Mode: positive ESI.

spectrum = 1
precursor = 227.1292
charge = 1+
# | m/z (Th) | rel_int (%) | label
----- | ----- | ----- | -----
1 | 135.1176 | 100 | C10H15+ loss of C2H4O4
2 | 163.1138 | 91 | C11H15O+ loss of CH2O2 + H2O
3 | 95.0870 | 89 | C7H11+
4 | 93.0718 | 84 | C7H9+
5 | 107.0871 | 84 | C8H11+
6 | 145.1024 | 83 | C11H13+ loss of CH6O4
7 | 105.0367 | 63 | 
8 | 117.0713 | 51 | C9H9+
9 | 149.0603 | 51 | C9H9O2+ loss of C3H10O2
10 | 79.0568 | 47 | 
11 | 81.0720 | 43 | C6H9+
12 | 121.1021 | 42 | C9H13+
13 | 95.0512 | 40 | C6H7O+
14 | 91.0567 | 38 | 
15 | 105.0705 | 35 | C8H9+
16 | 107.0502 | 32 | C7H7O+
17 | 119.0859 | 25 | C9H11+
18 | 121.0656 | 23 | C8H9O+
19 | 123.0808 | 21 | C8H11O+
20 | 109.1016 | 21 | C8H13+
21 | 133.1010 | 15 | 
22 | 135.0822 | 14 | 
END
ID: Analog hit: Dihydroactinidiolide | CC1(C)CCCC2(C)OC(=O)C=C12 | [M+H]+ | delta +46.0055 | +CH2O2. Ion C12H19O4+, neutral C12H18O4. The link is tentative. Retention 4.1 min.

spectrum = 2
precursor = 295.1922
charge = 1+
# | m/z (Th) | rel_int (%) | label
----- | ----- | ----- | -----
1 | 125.0605 | 100 | C7H9O2+
2 | 163.1119 | 38 | C11H15O+
3 | 191.1065 | 34 | C12H15O2+
4 | 127.1118 | 32 | C8H15O+
5 | 209.1174 | 31 | C12H17O3+ loss of C5H10O
6 | 173.0969 | 28 | 
7 | 293.1741 | 25 | 
8 | 149.0983 | 25 | C10H13O+
9 | 215.0254 | 25 | 
10 | 107.0866 | 21 | C8H11+
11 | 119.0885 | 21 | 
12 | 123.0816 | 19 | C8H11O+
13 | 135.1189 | 18 | C10H15+
14 | 97.0658 | 18 | C6H9O+
15 | 105.0701 | 17 | C8H9+
16 | 151.1125 | 17 | C10H15O+
17 | 209.0706 | 15 | 
18 | 161.0992 | 15 | 
19 | 133.1033 | 14 | C10H13+
20 | 95.0872 | 14 | C7H11+
21 | 121.0660 | 13 | C8H9O+
22 | 95.0499 | 12 | C6H7O+
END
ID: The ion is C17H27O4+. Retention 4.3 min.

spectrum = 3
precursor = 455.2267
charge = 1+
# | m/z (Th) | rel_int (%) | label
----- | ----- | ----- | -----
1 | 455.2272 | 100 | precursor
2 | 267.1209 | 17 | 
3 | 211.0952 | 15 | 
4 | 245.1383 | 9 | 
5 | 125.0960 | 6 | 
6 | 189.1129 | 5 | C9H17O4+
7 | 453.2758 | 4 | 
8 | 452.2678 | 4 | 
9 | 453.2549 | 4 | 
10 | 149.0626 | 3 | 
11 | 97.1020 | 3 | C7H13+
12 | 165.0923 | 3 | C10H13O2+
13 | 171.1021 | 2 | C9H15O3+
14 | 453.2125 | 2 | 
15 | 268.1228 | 2 | 
16 | 263.0820 | 2 | 
17 | 285.1234 | 2 | 
18 | 107.0865 | 2 | C8H11+
19 | 247.1397 | 2 | 
20 | 151.0755 | 2 | C9H11O2+
21 | 125.0601 | 2 | C7H9O2+
22 | 149.0957 | 2 | 
END
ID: Tentative composition C21H36NaO9+. Retention 4.8 min.

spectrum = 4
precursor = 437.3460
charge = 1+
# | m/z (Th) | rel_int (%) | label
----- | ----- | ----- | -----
1 | 437.3469 | 100 | precursor
2 | 287.2378 | 7 | C20H31O+
3 | 189.1645 | 5 | C14H21+
4 | 233.1923 | 4 | C16H25O+
5 | 149.0983 | 4 | C10H13O+
6 | 423.3675 | 4 | 
7 | 121.1026 | 4 | C9H13+
8 | 123.1183 | 4 | C9H15+
9 | 137.1343 | 3 | C10H17+
10 | 173.1337 | 3 | C13H17+
11 | 135.1177 | 3 | C10H15+
12 | 135.0832 | 3 | 
13 | 95.0849 | 2 | C7H11+
14 | 137.0976 | 2 | C9H13O+
15 | 175.1498 | 2 | C13H19+
16 | 161.1353 | 2 | 
17 | 177.1640 | 2 | C13H21+
18 | 419.3281 | 2 | C30H43O+ loss of H2O
19 | 107.0873 | 2 | C8H11+
20 | 133.1033 | 2 | C10H13+
21 | 213.1227 | 2 | 
22 | 235.1716 | 2 | C15H23O2+
END
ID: The ion is C30H45O2+. Class: Prenol lipids. Retention 8.9 min.
Structure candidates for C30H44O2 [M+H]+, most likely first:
- CC1CCC2(C)CCC3(C)C(=CC(=O)C4C5(C)C=CC(=O)C(C)(C)C5CCC43C)C2C1C (in silico) (0.06)
- CC1(C)CCC2(C)CCC3(C)C(=CC(=O)C4C5(C)C=CC(=O)C(C)(C)C5CCC43C)C2C1 (in silico) (0.05)
- none of these (0.89)

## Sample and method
Organism or sample type: Homo sapiens
MS platform: maXis
Preparation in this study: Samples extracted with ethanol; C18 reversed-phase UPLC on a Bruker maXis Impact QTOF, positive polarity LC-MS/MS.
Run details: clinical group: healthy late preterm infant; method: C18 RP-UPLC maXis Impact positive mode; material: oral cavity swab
